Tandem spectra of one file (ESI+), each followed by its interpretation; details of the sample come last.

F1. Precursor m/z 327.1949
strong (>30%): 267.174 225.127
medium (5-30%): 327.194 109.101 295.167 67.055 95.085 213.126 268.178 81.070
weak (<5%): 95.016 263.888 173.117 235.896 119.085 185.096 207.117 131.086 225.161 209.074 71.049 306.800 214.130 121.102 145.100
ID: Composition C21H27O3+; not identified further. Confidence 1.00. Observed at 6.7 min.
Possible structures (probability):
  44% COC(=O)C1(C)CCCC2(C)C1=CC(=O)c1cc(C(C)C)ccc12 as [M+H]+
  16% COC(=O)C1(C)CCCC2(C)c3ccc(C(C)C)cc3C(=O)C(O)C12 as [M+H-H2O]+
  40% something else
Annotated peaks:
  327.194 C21H27O3+ precursor
  267.174 C19H23O+ (loss of C2H4O2)
  225.127 C16H17O+ (loss of C5H10O2)
  213.126 C15H17O+ (loss of C6H10O2)
  185.096 C13H13O+ (loss of C8H14O2)
  173.117 C9H17O3+ (loss of C12H10)
  119.085 C9H11+
  109.101 C8H13+
  95.085 C7H11+
  81.070 C6H9+
  67.055 C5H7+

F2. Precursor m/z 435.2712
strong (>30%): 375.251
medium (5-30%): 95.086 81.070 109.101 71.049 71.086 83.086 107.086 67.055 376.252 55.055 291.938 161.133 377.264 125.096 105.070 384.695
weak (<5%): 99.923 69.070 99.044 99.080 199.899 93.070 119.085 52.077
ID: Ion C23H40NaO6+, likely [M+Na]+ of C23H40O6; structure open. Confidence 0.91. Observed at 6.7 min.
Possible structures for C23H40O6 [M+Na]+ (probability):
  23% 2,4-diacetyloxyheptadec-16-enyl acetate, C=CCCCCCCCCCCCC(CC(COC(C)=O)OC(C)=O)OC(C)=O
  77% something else
Annotated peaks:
  375.251 C21H36NaO4+ (loss of C2H4O2)
  161.133 C12H17+
  125.096 C8H13O+
  119.085 C9H11+
  109.101 C8H13+
  107.086 C8H11+
  105.070 C8H9+
  99.080 C6H11O+
  99.044 C5H7O2+
  95.086 C7H11+
  93.070 C7H9+
  83.086 C6H11+
  81.070 C6H9+
  71.086 C5H11+
  71.049 C4H7O+
  69.070 C5H9+
  67.055 C5H7+
  55.055 C4H7+

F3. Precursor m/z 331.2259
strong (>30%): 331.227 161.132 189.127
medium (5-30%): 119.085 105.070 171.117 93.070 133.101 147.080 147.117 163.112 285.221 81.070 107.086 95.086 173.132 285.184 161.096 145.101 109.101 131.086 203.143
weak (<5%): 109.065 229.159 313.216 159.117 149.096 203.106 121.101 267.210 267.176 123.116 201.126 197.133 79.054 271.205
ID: Composition C21H31O3+; not identified further. Confidence 1.00. Observed at 6.7 min.
Annotated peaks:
  331.227 C21H31O3+ precursor
  313.216 C21H29O2+ (loss of H2O)
  285.221 C20H29O+ (loss of CH2O2)
  285.184 C19H25O2+ (loss of C2H6O)
  271.205 C19H27O+ (loss of C2H4O2)
  267.210 C20H27+ (loss of CH2O2 + H2O)
  229.159 C16H21O+ (loss of C5H10O2)
  203.143 C14H19O+ (loss of C7H12O2)
  203.106 C13H15O2+ (loss of C8H16O)
  201.126 C14H17O+ (loss of C7H14O2)
  197.133 C15H17+ (loss of C6H14O3)
  189.127 C13H17O+ (loss of C8H14O2)
  173.132 C13H17+ (loss of C8H14O3)
  171.117 C13H15+ (loss of C8H16O3)
  163.112 C11H15O+ (loss of C10H16O2)
  161.132 C12H17+ (loss of C9H14O3)
  161.096 C11H13O+ (loss of C10H18O2)
  159.117 C12H15+ (loss of C9H16O3)
  149.096 C10H13O+ (loss of C11H18O2)
  147.117 C11H15+ (loss of C10H16O3)
  147.080 C10H11O+ (loss of C11H20O2)
  145.101 C11H13+ (loss of C10H18O3)
  133.101 C10H13+ (loss of C11H18O3)
  131.086 C10H11+
  123.116 C9H15+
  121.101 C9H13+
  119.085 C9H11+
  109.101 C8H13+
  109.065 C7H9O+
  107.086 C8H11+
  105.070 C8H9+
  95.086 C7H11+
  93.070 C7H9+
  81.070 C6H9+
  79.054 C6H7+

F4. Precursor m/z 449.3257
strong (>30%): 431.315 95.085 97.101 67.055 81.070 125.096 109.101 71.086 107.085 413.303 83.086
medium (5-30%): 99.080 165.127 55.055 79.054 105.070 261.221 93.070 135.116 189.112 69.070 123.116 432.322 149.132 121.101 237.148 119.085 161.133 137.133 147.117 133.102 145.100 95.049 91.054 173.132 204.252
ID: No confident match or formula. Observed at 6.7 min.

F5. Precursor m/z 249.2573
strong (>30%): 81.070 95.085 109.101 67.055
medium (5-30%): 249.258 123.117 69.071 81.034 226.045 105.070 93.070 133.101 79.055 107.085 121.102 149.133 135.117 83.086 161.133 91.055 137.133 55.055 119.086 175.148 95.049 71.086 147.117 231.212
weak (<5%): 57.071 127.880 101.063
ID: Composition C18H33+; not identified further. Confidence 1.00. Observed at 6.8 min.
Annotated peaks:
  249.258 C18H33+ precursor
  149.133 C11H17+ (loss of C7H16)
  137.133 C10H17+ (loss of C8H16)
  135.117 C10H15+ (loss of C8H18)
  123.117 C9H15+ (loss of C9H18)
  121.102 C9H13+ (loss of C9H20)
  109.101 C8H13+ (loss of C10H20)
  107.085 C8H11+ (loss of C10H22)
  95.085 C7H11+ (loss of C11H22)
  93.070 C7H9+ (loss of C11H24)
  83.086 C6H11+ (loss of C12H22)
  81.070 C6H9+ (loss of C12H24)
  79.055 C6H7+ (loss of C12H26)
  71.086 C5H11+ (loss of C13H22)
  69.071 C5H9+ (loss of C13H24)
  67.055 C5H7+ (loss of C13H26)
  57.071 C4H9+ (loss of C14H24)
  55.055 C4H7+ (loss of C14H26)

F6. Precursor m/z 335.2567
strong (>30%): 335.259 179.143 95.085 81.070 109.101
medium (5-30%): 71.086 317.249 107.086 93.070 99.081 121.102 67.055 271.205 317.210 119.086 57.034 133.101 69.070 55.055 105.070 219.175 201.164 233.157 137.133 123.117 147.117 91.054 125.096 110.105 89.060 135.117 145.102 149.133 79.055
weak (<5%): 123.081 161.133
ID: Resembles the [M+H-H2O]+ spectrum of FA 18:2;O (m/z 279.2319); the precursor differs by +C3H4O. That gives C21H35O3+. Treat the relationship as a lead only. Observed at 6.8 min.
Annotated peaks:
  335.259 C21H35O3+ precursor
  219.175 C15H23O+ (loss of C6H12O2)
  179.143 C12H19O+ (loss of C9H16O2)
  161.133 C12H17+ (loss of C9H18O3)
  149.133 C11H17+ (loss of C10H18O3)
  147.117 C11H15+ (loss of C10H20O3)
  145.102 C11H13+ (loss of C10H22O3)
  137.133 C10H17+ (loss of C11H18O3)
  135.117 C10H15+
  133.101 C10H13+
  125.096 C8H13O+
  123.117 C9H15+
  123.081 C8H11O+
  121.102 C9H13+
  119.086 C9H11+
  109.101 C8H13+
  107.086 C8H11+
  105.070 C8H9+
  99.081 C6H11O+
  95.085 C7H11+
  93.070 C7H9+
  91.054 C7H7+
  81.070 C6H9+
  79.055 C6H7+
  71.086 C5H11+
  69.070 C5H9+
  67.055 C5H7+
  55.055 C4H7+

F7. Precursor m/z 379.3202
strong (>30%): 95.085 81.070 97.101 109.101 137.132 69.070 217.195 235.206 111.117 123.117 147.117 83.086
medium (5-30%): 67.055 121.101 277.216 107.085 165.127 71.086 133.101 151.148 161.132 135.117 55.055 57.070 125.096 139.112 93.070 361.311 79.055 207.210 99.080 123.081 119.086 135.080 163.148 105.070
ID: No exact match. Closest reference: MG 16:1 ([M+H-H2O]+ 311.2581), shifted by +68.0626 (+C5H8). That gives C24H43O3+. Treat the relationship as a lead only. Observed at 6.8 min.
Annotated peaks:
  235.206 C16H27O+ (loss of C8H16O2)
  217.195 C16H25+ (loss of C8H18O3)
  165.127 C11H17O+
  163.148 C12H19+
  161.132 C12H17+
  151.148 C11H19+
  147.117 C11H15+
  139.112 C9H15O+
  137.132 C10H17+
  135.117 C10H15+
  125.096 C8H13O+
  123.117 C9H15+
  121.101 C9H13+
  119.086 C9H11+
  111.117 C8H15+
  109.101 C8H13+
  107.085 C8H11+
  105.070 C8H9+
  99.080 C6H11O+
  97.101 C7H13+
  95.085 C7H11+
  93.070 C7H9+
  83.086 C6H11+
  81.070 C6H9+
  79.055 C6H7+
  71.086 C5H11+
  69.070 C5H9+
  67.055 C5H7+
  57.070 C4H9+
  55.055 C4H7+

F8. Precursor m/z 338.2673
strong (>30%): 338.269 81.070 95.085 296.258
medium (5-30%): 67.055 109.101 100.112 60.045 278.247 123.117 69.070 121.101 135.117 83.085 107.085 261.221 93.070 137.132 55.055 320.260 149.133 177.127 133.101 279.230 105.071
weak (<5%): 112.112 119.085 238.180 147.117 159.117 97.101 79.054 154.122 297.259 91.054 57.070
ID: Composition C20H36NO3+; not identified further. Confidence 1.00. Observed at 6.8 min.
Annotated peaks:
  338.269 C20H36NO3+ precursor
  296.258 C18H34NO2+ (loss of C2H2O)
  278.247 C18H32NO+ (loss of C2H4O2)
  261.221 C18H29O+ (loss of C2H7NO2)
  238.180 C14H24NO2+ (loss of C6H12O)
  177.127 C12H17O+ (loss of C8H19NO2)
  159.117 C12H15+ (loss of C8H21NO3)
  154.122 C9H16NO+ (loss of C11H20O2)
  149.133 C11H17+ (loss of C9H19NO3)
  147.117 C11H15+ (loss of C9H21NO3)
  137.132 C10H17+
  135.117 C10H15+
  133.101 C10H13+
  123.117 C9H15+
  121.101 C9H13+
  119.085 C9H11+
  112.112 C7H14N+
  109.101 C8H13+
  107.085 C8H11+
  105.071 C8H9+
  100.112 C6H14N+
  97.101 C7H13+
  95.085 C7H11+
  93.070 C7H9+
  91.054 C7H7+
  83.085 C6H11+
  81.070 C6H9+
  79.054 C6H7+
  69.070 C5H9+
  67.055 C5H7+
  60.045 C2H6NO+
  57.070 C4H9+
  55.055 C4H7+

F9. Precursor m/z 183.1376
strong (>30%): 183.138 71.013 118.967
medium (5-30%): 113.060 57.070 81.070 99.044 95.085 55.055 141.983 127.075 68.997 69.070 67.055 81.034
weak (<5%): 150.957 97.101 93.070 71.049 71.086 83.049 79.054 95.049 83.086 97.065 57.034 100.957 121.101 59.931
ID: Ion C11H19O2+, likely [M+H]+ of C11H18O2; structure open. Confidence 0.94. Observed at 6.9 min.
Possible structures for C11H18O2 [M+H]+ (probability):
  18% 2-hexyl-2,3-dihydropyran-4-one, CCCCCCC1CC(=O)C=CO1
  4% 4-hexyl-3-hydroxycyclopent-2-en-1-one, CCCCCCC1CC(=O)C=C1O
  4% 3-methyl-2-pentyl-2,3-dihydropyran-4-one, CCCCCC1OC=CC(=O)C1C
  4% 2-methyl-2-pentyl-3H-pyran-4-one, CCCCCC1(C)CC(=O)C=CO1
  70% something else
Annotated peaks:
  183.138 C11H19O2+ precursor
  127.075 C7H11O2+ (loss of C4H8)
  113.060 C6H9O2+ (loss of C5H10)
  99.044 C5H7O2+ (loss of C6H12)
  97.101 C7H13+ (loss of C4H6O2)
  95.085 C7H11+ (loss of C4H8O2)
  95.049 C6H7O+ (loss of C5H12O)
  93.070 C7H9+ (loss of C4H10O2)
  83.049 C5H7O+ (loss of C6H12O)
  81.070 C6H9+ (loss of C5H10O2)
  81.034 C5H5O+ (loss of C6H14O)
  79.054 C6H7+ (loss of C5H12O2)
  71.086 C5H11+ (loss of C6H8O2)
  71.049 C4H7O+ (loss of C7H12O)
  71.013 C3H3O2+ (loss of C8H16)
  69.070 C5H9+ (loss of C6H10O2)
  68.997 C3HO2+ (loss of C8H18)
  67.055 C5H7+ (loss of C6H12O2)
  57.070 C4H9+ (loss of C7H10O2)
  55.055 C4H7+ (loss of C7H12O2)

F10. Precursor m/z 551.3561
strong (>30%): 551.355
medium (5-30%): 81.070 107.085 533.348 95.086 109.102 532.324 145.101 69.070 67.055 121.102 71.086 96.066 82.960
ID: Best ion formula, uncertain: C31H51O8+. Confidence 0.85. Observed at 6.9 min.
Annotated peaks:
  551.355 C31H51O8+ precursor
  533.348 C31H49O7+ (loss of H2O)
  145.101 C11H13+
  121.102 C9H13+
  109.102 C8H13+
  107.085 C8H11+
  95.086 C7H11+
  81.070 C6H9+
  71.086 C5H11+
  69.070 C5H9+
  67.055 C5H7+

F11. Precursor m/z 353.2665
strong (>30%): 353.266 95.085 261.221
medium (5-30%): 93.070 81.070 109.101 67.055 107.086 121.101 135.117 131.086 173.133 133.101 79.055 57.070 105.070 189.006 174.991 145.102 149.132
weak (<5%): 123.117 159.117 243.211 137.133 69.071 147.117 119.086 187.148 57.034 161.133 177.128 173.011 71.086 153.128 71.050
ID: Lipid MG 18:3 (C21H36O4, [M+H]+), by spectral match. Double-bond position and branching are not determined. Observed at 6.9 min.
Annotated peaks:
  353.266 C21H37O4+ precursor
  261.221 C18H29O+ (loss of C3H8O3)
  243.211 C18H27+ (loss of C3H10O4)
  187.148 C14H19+ (loss of C7H18O4)
  173.133 C13H17+ (loss of C8H20O4)
  161.133 C12H17+ (loss of C9H20O4)
  159.117 C12H15+ (loss of C9H22O4)
  149.132 C11H17+
  147.117 C11H15+
  145.102 C11H13+
  137.133 C10H17+
  135.117 C10H15+
  133.101 C10H13+
  131.086 C10H11+
  123.117 C9H15+
  121.101 C9H13+
  119.086 C9H11+
  109.101 C8H13+
  107.086 C8H11+
  105.070 C8H9+
  95.085 C7H11+
  93.070 C7H9+
  81.070 C6H9+
  79.055 C6H7+
  71.050 C4H7O+
  69.071 C5H9+
  67.055 C5H7+
  57.070 C4H9+
  57.034 C3H5O+

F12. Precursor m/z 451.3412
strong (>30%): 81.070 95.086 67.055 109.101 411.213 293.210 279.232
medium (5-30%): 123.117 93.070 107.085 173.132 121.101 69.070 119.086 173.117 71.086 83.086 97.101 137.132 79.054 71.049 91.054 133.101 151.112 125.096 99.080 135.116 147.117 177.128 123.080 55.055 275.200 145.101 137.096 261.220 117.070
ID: Composition C27H47O5+; not identified further. Confidence 0.98. Observed at 7.0 min.
Annotated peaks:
  293.210 C18H29O3+ (loss of C9H18O2)
  279.232 C18H31O2+ (loss of C9H16O3)
  275.200 C18H27O2+ (loss of C9H20O3)
  261.220 C18H29O+ (loss of C9H18O4)
  177.128 C12H17O+
  173.132 C13H17+
  173.117 C9H17O3+
  151.112 C10H15O+
  147.117 C11H15+
  145.101 C11H13+
  137.132 C10H17+
  137.096 C9H13O+
  135.116 C10H15+
  133.101 C10H13+
  125.096 C8H13O+
  123.117 C9H15+
  123.080 C8H11O+
  121.101 C9H13+
  119.086 C9H11+
  117.070 C9H9+
  109.101 C8H13+
  107.085 C8H11+
  99.080 C6H11O+
  97.101 C7H13+
  95.086 C7H11+
  93.070 C7H9+
  91.054 C7H7+
  83.086 C6H11+
  81.070 C6H9+
  79.054 C6H7+
  71.086 C5H11+
  71.049 C4H7O+
  69.070 C5H9+
  67.055 C5H7+
  55.055 C4H7+

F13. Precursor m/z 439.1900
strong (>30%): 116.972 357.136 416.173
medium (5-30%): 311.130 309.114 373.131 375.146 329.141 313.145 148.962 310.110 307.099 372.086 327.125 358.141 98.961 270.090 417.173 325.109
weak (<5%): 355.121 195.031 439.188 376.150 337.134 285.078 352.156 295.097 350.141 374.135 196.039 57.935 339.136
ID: No confident match or formula. Observed at 7.0 min.

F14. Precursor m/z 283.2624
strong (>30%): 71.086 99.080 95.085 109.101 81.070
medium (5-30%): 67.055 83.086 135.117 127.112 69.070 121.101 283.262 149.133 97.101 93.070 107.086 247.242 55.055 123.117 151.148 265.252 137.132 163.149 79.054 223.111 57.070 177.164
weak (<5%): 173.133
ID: Ion C18H35O2+, likely [M+H]+ of C18H34O2; structure open. Confidence 0.82. Observed at 7.0 min.
Annotated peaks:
  283.262 C18H35O2+ precursor
  265.252 C18H33O+ (loss of H2O)
  247.242 C18H31+ (loss of 2 H2O)
  151.148 C11H19+ (loss of C7H16O2)
  149.133 C11H17+ (loss of C7H18O2)
  137.132 C10H17+ (loss of C8H18O2)
  135.117 C10H15+ (loss of C8H20O2)
  127.112 C8H15O+ (loss of C10H20O)
  123.117 C9H15+ (loss of C9H20O2)
  121.101 C9H13+ (loss of C9H22O2)
  109.101 C8H13+ (loss of C10H22O2)
  107.086 C8H11+ (loss of C10H24O2)
  99.080 C6H11O+ (loss of C12H24O)
  97.101 C7H13+ (loss of C11H22O2)
  95.085 C7H11+ (loss of C11H24O2)
  93.070 C7H9+ (loss of C11H26O2)
  83.086 C6H11+
  81.070 C6H9+
  79.054 C6H7+
  71.086 C5H11+
  69.070 C5H9+
  67.055 C5H7+
  57.070 C4H9+
  55.055 C4H7+

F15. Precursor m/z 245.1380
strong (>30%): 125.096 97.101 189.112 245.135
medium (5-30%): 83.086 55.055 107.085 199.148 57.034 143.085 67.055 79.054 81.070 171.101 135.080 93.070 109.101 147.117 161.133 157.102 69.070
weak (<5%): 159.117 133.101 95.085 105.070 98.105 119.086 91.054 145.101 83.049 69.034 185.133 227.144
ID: Level 3: related to the [M+H]+ ion of Diethyl 2-methyl-3-oxosuccinate, CCOC(=O)C(=O)C(C)C(=O)OCC, with +C3H6 (+42.0470 Da). Formula C12H20O5, [M+H]+. Treat the relationship as a lead only. Observed at 7.0 min.
Annotated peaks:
  189.112 C9H17O4+ (loss of C3H4O)
  171.101 C9H15O3+ (loss of C3H6O2)
  135.080 C9H11O+ (loss of C3H10O4)
  125.096 C8H13O+ (loss of C4H8O4)
  109.101 C8H13+ (loss of C4H8O5)
  107.085 C8H11+ (loss of C4H10O5)
  97.101 C7H13+ (loss of C5H8O5)
  93.070 C7H9+ (loss of C5H12O5)
  83.086 C6H11+ (loss of C6H10O5)
  81.070 C6H9+ (loss of C6H12O5)
  79.054 C6H7+ (loss of C6H14O5)
  69.070 C5H9+ (loss of C7H12O5)
  69.034 C4H5O+ (loss of C8H16O4)
  67.055 C5H7+ (loss of C7H14O5)
  57.034 C3H5O+ (loss of C9H16O4)
  55.055 C4H7+ (loss of C8H14O5)

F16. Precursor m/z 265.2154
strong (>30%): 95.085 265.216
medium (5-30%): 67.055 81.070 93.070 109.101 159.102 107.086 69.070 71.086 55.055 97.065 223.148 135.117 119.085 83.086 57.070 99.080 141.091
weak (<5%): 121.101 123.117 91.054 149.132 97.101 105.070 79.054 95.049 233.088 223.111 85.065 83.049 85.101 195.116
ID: Composition C17H29O2+; not identified further. Confidence 1.00. Observed at 7.0 min.
Annotated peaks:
  265.216 C17H29O2+ precursor
  149.132 C11H17+ (loss of C6H12O2)
  141.091 C8H13O2+ (loss of C9H16)
  135.117 C10H15+ (loss of C7H14O2)
  123.117 C9H15+ (loss of C8H14O2)
  121.101 C9H13+ (loss of C8H16O2)
  119.085 C9H11+ (loss of C8H18O2)
  109.101 C8H13+ (loss of C9H16O2)
  107.086 C8H11+ (loss of C9H18O2)
  105.070 C8H9+ (loss of C9H20O2)
  99.080 C6H11O+ (loss of C11H18O)
  97.101 C7H13+ (loss of C10H16O2)
  97.065 C6H9O+ (loss of C11H20O)
  95.085 C7H11+ (loss of C10H18O2)
  93.070 C7H9+ (loss of C10H20O2)
  91.054 C7H7+ (loss of C10H22O2)
  83.086 C6H11+ (loss of C11H18O2)
  81.070 C6H9+ (loss of C11H20O2)
  71.086 C5H11+ (loss of C12H18O2)
  69.070 C5H9+ (loss of C12H20O2)
  67.055 C5H7+ (loss of C12H22O2)
  57.070 C4H9+
  55.055 C4H7+

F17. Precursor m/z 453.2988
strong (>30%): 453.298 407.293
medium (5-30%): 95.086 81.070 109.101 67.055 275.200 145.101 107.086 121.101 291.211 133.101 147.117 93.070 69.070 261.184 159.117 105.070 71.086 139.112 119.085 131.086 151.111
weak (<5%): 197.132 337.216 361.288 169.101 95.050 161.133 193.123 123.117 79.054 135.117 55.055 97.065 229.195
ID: Composition C29H41O4+; not identified further. Confidence 0.98. Observed at 7.1 min.
Annotated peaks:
  453.298 C29H41O4+ precursor
  407.293 C28H39O2+ (loss of CH2O2)
  361.288 C27H37+ (loss of C2H4O4)
  337.216 C23H29O2+ (loss of C6H12O2)
  291.211 C22H27+ (loss of C7H14O4)
  275.200 C18H27O2+ (loss of C11H14O2)
  261.184 C17H25O2+ (loss of C12H16O2)
  229.195 C17H25+
  197.132 C15H17+
  193.123 C12H17O2+
  169.101 C13H13+
  161.133 C12H17+
  159.117 C12H15+
  151.111 C10H15O+
  147.117 C11H15+
  145.101 C11H13+
  139.112 C9H15O+
  135.117 C10H15+
  133.101 C10H13+
  131.086 C10H11+
  123.117 C9H15+
  121.101 C9H13+
  119.085 C9H11+
  109.101 C8H13+
  107.086 C8H11+
  105.070 C8H9+
  97.065 C6H9O+
  95.086 C7H11+
  95.050 C6H7O+
  93.070 C7H9+
  81.070 C6H9+
  79.054 C6H7+
  71.086 C5H11+
  69.070 C5H9+
  67.055 C5H7+
  55.055 C4H7+

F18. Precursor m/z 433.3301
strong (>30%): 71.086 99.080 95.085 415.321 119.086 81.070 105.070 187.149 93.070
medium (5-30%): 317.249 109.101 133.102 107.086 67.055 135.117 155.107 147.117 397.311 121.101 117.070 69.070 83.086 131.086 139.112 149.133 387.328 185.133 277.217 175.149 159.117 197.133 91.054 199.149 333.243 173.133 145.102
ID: Composition C27H45O4+; not identified further. Confidence 0.97. Observed at 7.1 min.
Annotated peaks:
  415.321 C27H43O3+ (loss of H2O)
  397.311 C27H41O2+ (loss of 2 H2O)
  333.243 C21H33O3+ (loss of C6H12O)
  277.217 C18H29O2+ (loss of C9H16O2)
  199.149 C15H19+
  197.133 C15H17+
  185.133 C14H17+
  175.149 C13H19+
  173.133 C13H17+
  159.117 C12H15+
  155.107 C9H15O2+
  149.133 C11H17+
  147.117 C11H15+
  145.102 C11H13+
  139.112 C9H15O+
  135.117 C10H15+
  133.102 C10H13+
  131.086 C10H11+
  121.101 C9H13+
  119.086 C9H11+
  117.070 C9H9+
  109.101 C8H13+
  107.086 C8H11+
  105.070 C8H9+
  99.080 C6H11O+
  95.085 C7H11+
  93.070 C7H9+
  91.054 C7H7+
  83.086 C6H11+
  81.070 C6H9+
  71.086 C5H11+
  69.070 C5H9+
  67.055 C5H7+

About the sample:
MS platform: Q Exactive
Preparation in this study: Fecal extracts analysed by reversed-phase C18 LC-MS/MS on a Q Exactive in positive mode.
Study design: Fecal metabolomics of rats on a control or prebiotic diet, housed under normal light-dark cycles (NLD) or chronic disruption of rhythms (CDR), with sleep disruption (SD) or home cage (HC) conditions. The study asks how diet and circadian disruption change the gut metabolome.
This injection: run type: medium control
Dataset: ONR Primary - Rat - fecal
Tags: ONR, Stool, metabolomics, sleep, GNPS
